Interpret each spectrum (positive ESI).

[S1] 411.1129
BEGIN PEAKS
105.018 / 100 [C3H5O4+]
127.039 / 85 [C6H7O3+]
85.029 / 66 [C4H5O2+]
145.049 / 35 [C6H9O4+]
87.008 / 26 [C3H3O3+]
109.029 / 22 [C6H5O2+]
97.029 / 20 [C5H5O2+]
231.050 / 20 [C9H11O7+]
69.034 / 9 [C4H5O+]
337.390 / 9
81.034 / 9 [C5H5O+]
336.920 / 8
159.029 / 7 [C6H7O5+]
189.038 / 7
70.077 / 6
99.045 / 6 [C5H7O2+]
END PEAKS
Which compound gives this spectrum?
Best ion formula, uncertain: C15H23O13+. (p = 0.80). Observed at 416 s.
Ranked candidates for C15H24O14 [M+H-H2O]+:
O=C(O)CC(=O)OCC1OC(OC2C(CO)OC(O)C(O)C2O)C(O)C(O)C1O (in silico): 11%
O=C(O)CC(=O)OCC1OC(OCC2OC(O)C(O)C(O)C2O)C(O)C(O)C1O (in silico): 6%
none of these: 83%

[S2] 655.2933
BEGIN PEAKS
451.105 / 100 [C15H24NaO14+]
407.116 / 63 [C14H24NaO12+]
655.292 / 34 [C30H48NaO14+ (precursor)]
611.304 / 24 [C29H48NaO12+ (CO2 lost)]
449.089 / 19 [C15H22NaO14+]
405.099 / 17 [C14H22NaO12+]
389.105 / 14 [C14H22NaO11+]
433.095 / 13 [C15H22NaO13+]
347.095 / 13 [C12H20NaO10+]
337.413 / 10
82.867 / 6
212.256 / 5
147.989 / 5
362.827 / 5
53.009 / 4
END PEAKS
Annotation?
C30H48NaO14+; most likely C30H48O14 as [M+Na]+. No structure assigned. (p = 0.94). Observed at 432 s.

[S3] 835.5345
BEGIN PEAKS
575.504 / 100 [C37H67O4+]
313.274 / 15 [C19H37O3+]
337.394 / 15
81.070 / 14 [C6H9+]
95.086 / 13 [C7H11+]
314.277 / 13
71.086 / 10 [C5H11+]
85.102 / 9 [C6H13+]
109.101 / 9 [C8H13+]
423.962 / 8
239.236 / 8 [C16H31O+]
400.114 / 7
221.968 / 7
181.911 / 7
121.101 / 7 [C9H13+]
67.055 / 7 [C5H7+]
410.368 / 7
542.651 / 7
63.077 / 6
69.070 / 6 [C5H9+]
END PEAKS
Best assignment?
[M+H]+ of PI 34:2, C43H79O13P. (p = 1.00). Observed at 437 s.

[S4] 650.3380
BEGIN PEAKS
105.019 / 100 [C3H5O4+]
121.101 / 93 [C9H13+]
127.039 / 76 [C6H7O3+]
85.029 / 53 [C4H5O2+]
145.049 / 46 [C6H9O4+]
149.132 / 45 [C11H17+]
81.070 / 43 [C6H9+]
231.050 / 40 [C9H11O7+]
205.195 / 40 [C15H25+]
95.086 / 34 [C7H11+]
249.060 / 32 [C9H13O8+]
109.101 / 26 [C8H13+]
135.117 / 21 [C10H15+]
97.029 / 17 [C5H5O2+]
109.028 / 15 [C6H5O2+]
159.029 / 15 [C6H7O5+]
87.008 / 13 [C3H3O3+]
107.085 / 12 [C8H11+]
93.070 / 12 [C7H9+]
123.117 / 11 [C9H15+]
213.039 / 7 [C9H9O6+]
137.132 / 6 [C10H17+]
69.034 / 6 [C4H5O+]
163.148 / 5 [C12H19+]
111.117 / 4 [C8H15+]
69.071 / 4 [C5H9+]
END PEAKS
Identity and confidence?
C30H52NO14+; most likely C30H48O14 as [M+NH4]+. No structure assigned. (p = 0.93). Observed at 433 s.

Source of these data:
Source: Capsicum annuum
Mass spectrometer: Orbitrap Fusion
Sample metadata: setting: botanical garden, adult live plants; material: flower
Study: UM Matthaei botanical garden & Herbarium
